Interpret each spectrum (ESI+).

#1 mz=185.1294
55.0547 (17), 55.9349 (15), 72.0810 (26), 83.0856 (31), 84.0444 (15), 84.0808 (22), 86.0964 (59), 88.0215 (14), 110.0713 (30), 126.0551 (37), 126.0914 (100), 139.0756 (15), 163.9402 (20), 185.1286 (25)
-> The ion is C9H17N2O2+. It comes off at 1.7 min.
Annotated peaks: 185.1286 precursor; 139.0756 C8H11O2+ loss of CH6N2; 126.0914 C7H12NO+ loss of C2H5NO; 126.0551 C6H8NO2+ loss of C3H9N; 86.0964 C5H12N+ loss of C4H5NO2; 84.0808 C5H10N+ loss of C4H7NO2; 84.0444 C4H6NO+ loss of C5H11NO; 83.0856 C6H11+ loss of C3H6N2O2; 72.0810 C4H10N+ loss of C5H7NO2; 55.0547 C4H7+ loss of C5H10N2O2

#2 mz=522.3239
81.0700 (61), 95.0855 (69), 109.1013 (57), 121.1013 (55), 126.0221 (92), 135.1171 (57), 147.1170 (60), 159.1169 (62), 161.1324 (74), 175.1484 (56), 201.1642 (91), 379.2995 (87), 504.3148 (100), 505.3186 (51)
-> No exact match. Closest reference: a known compound, CC(CCC(O)C(C)C(=O)O)C1CCC2C3C(O)CC4CC(O)CCC4(C)C3CCC12C ([M+H-2H2O]+ 415.3207), shifted by +107.0041 (+C2H5NO2S). (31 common, 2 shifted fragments) Ion formula C29H48NO5S+. Treat the relationship as a lead only. It comes off at 4.7 min.
Annotated peaks: 504.3148 C29H46NO4S+ loss of H2O; 201.1642 C15H21+; 175.1484 C13H19+; 161.1324 C12H17+; 159.1169 C12H15+; 147.1170 C11H15+; 135.1171 C10H15+; 121.1013 C9H13+; 109.1013 C8H13+; 95.0855 C7H11+

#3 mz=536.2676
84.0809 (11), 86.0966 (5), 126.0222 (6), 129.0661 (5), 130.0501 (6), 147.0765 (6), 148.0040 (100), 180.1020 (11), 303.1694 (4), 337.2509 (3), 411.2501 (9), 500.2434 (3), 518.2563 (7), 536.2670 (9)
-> Likely formula C26H43NO7S ([M+Na]+, ion C26H43NNaO7S+). Class: Steroids and steroid derivatives. It comes off at 3.4 min.
Ranked candidates for C26H43NO7S [M+Na]+: 0.10 7-oxo-taurodeoxycholate, CC(CCC(=O)NCCS(=O)(=O)O)C1CCC2C3C(=O)CC4CC(O)CCC4(C)C3CC(O)C12C; 0.90 other
Annotated peaks: 536.2670 precursor; 518.2563 C26H41NNaO6S+ loss of H2O; 411.2501 C24H36NaO4+ loss of C2H7NO3S; 180.1020 C10H14NO2+; 130.0501 C5H8NO3+; 126.0222 C2H8NO3S+; 86.0966 C5H12N+; 84.0809 C5H10N+

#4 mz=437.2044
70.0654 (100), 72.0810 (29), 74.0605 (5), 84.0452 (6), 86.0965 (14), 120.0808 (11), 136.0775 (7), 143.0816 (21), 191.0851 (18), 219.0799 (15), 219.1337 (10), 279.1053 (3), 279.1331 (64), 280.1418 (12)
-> Likely formula C20H28N4O7 ([M+H]+, ion C20H29N4O7+). Class: Polypeptides. It comes off at 1.1 min.
Ranked candidates for C20H28N4O7 [M+H]+: 0.12 CC(NC(=O)C(N)CO)C(=O)N1CCCC1C(=O)NC(Cc1ccc(O)cc1)C(=O)O (in silico); 0.04 CC(N)C(=O)NC(CO)C(=O)N1CCCC1C(=O)NC(Cc1ccc(O)cc1)C(=O)O (in silico); 0.84 other
Annotated peaks: 280.1418 C14H20N2O4+•; 279.1331 C14H19N2O4+ loss of C6H10N2O3; 219.1337 C9H19N2O4+; 219.0799 C16H11O+; 191.0851 C15H11+; 143.0816 C6H11N2O2+; 120.0808 C8H10N+; 86.0965 C5H12N+; 84.0452 C4H6NO+; 74.0605 C3H8NO+; 72.0810 C4H10N+; 70.0654 C4H8N+

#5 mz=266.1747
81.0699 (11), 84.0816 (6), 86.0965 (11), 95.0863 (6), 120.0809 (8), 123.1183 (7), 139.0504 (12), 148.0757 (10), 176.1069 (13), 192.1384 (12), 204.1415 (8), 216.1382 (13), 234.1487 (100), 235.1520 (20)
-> The ion is C15H24NO3+. It comes off at 2.6 min.
Annotated peaks: 234.1487 C14H20NO2+ loss of CH4O; 216.1382 C14H18NO+ loss of CH6O2; 192.1384 C12H18NO+ loss of C3H6O2; 176.1069 C11H14NO+ loss of C4H10O2; 148.0757 C9H10NO+ loss of C6H14O2; 120.0809 C8H10N+ loss of C7H14O3; 95.0863 C7H11+ loss of C8H13NO3; 86.0965 C5H12N+ loss of C10H12O3; 84.0816 C5H10N+ loss of C10H14O3; 81.0699 C6H9+ loss of C9H15NO3

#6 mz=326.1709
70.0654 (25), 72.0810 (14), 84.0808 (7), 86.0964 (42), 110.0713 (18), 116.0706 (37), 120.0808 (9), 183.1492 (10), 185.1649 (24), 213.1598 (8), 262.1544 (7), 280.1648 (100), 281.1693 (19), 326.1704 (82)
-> Likely formula C15H23N3O5 ([M+H]+, ion C15H24N3O5+). It comes off at 1.8 min.
Annotated peaks: 326.1704 precursor; 280.1648 C14H22N3O3+ loss of CH2O2; 262.1544 C14H20N3O2+ loss of CH2O2 + H2O; 213.1598 C11H21N2O2+ loss of C4H3NO3; 185.1649 C10H21N2O+ loss of C5H3NO4; 183.1492 C10H19N2O+ loss of C5H5NO4; 120.0808 C8H10N+; 116.0706 C5H10NO2+; 110.0713 C5H8N3+; 86.0964 C5H12N+; 84.0808 C5H10N+; 72.0810 C4H10N+; 70.0654 C4H8N+

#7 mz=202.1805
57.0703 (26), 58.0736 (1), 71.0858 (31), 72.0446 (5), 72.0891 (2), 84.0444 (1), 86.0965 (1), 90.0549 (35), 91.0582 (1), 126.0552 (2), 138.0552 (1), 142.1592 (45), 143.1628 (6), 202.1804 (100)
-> Likely formula C11H23NO2 ([M+H]+, ion C11H24NO2+). Class: Carboxylic acids and derivatives. It comes off at 2.7 min.
Annotated peaks: 202.1804 precursor; 142.1592 C9H20N+ loss of C2H4O2; 90.0549 C3H8NO2+ loss of C8H16; 72.0446 C3H6NO+ loss of C8H18O; 71.0858 C5H11+ loss of C6H13NO2; 57.0703 C4H9+ loss of C7H15NO2

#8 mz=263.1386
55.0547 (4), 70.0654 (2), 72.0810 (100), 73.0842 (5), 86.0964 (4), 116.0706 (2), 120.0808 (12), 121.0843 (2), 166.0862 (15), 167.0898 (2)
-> The ion is C14H19N2O3+. Class: Carboxylic acids and derivatives. It comes off at 1.8 min.
Ranked candidates for C14H18N2O3 [M+H]+: 0.22 Prolylyphenylalanine, O=C(O)C(Cc1ccccc1)NC(=O)C1CCCN1; 0.78 other
Annotated peaks: 166.0862 C9H12NO2+ loss of C5H7NO; 120.0808 C8H10N+ loss of C6H9NO3; 72.0810 C4H10N+ loss of C10H9NO3; 55.0547 C4H7+

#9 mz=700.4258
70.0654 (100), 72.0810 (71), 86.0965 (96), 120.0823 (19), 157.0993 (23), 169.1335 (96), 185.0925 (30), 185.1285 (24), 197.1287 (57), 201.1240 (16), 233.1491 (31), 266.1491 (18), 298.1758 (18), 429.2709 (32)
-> Likely formula C32H57N7O10 ([M+H]+, ion C32H58N7O10+). It comes off at 2.7 min.
Annotated peaks: 266.1491 C13H20N3O3+; 233.1491 C10H21N2O4+; 201.1240 C9H17N2O3+; 197.1287 C10H17N2O2+; 185.1285 C9H17N2O2+; 185.0925 C8H13N2O3+; 169.1335 C9H17N2O+; 86.0965 C5H12N+; 72.0810 C4H10N+; 70.0654 C4H8N+

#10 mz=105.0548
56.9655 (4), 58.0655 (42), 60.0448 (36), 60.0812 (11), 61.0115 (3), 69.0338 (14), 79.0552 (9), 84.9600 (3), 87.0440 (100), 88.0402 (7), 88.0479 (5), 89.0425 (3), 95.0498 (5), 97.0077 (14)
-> Likely formula C4H8O3 ([M+H]+, ion C4H9O3+). It comes off at 1.8 min.
Ranked candidates for C4H8O3 [M+H]+: 0.38 4-Hydroxybutyric acid, O=C(O)CCCO; 0.13 3-hydroxybutyric acid, CC(O)CC(=O)O; 0.49 other
Annotated peaks: 87.0440 C4H7O2+ loss of H2O; 69.0338 C4H5O+ loss of 2 H2O

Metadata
Species: Mus musculus
Instrument: Q-Exactive
Preparation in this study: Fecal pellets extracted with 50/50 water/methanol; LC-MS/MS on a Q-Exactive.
Sample: medium: high-fat diet; extract: 50/50 water/methanol; cage: 9; latitude and longitude as deposited: 32.84 N, 117.26 W; setting: In chamber; time: collection 3; dose: 4 weeks; genotype: LDLR knockout; material: feces; treatment: intermittent hypoxia (IHH)
Dataset: Mouse Fecal Metabolites
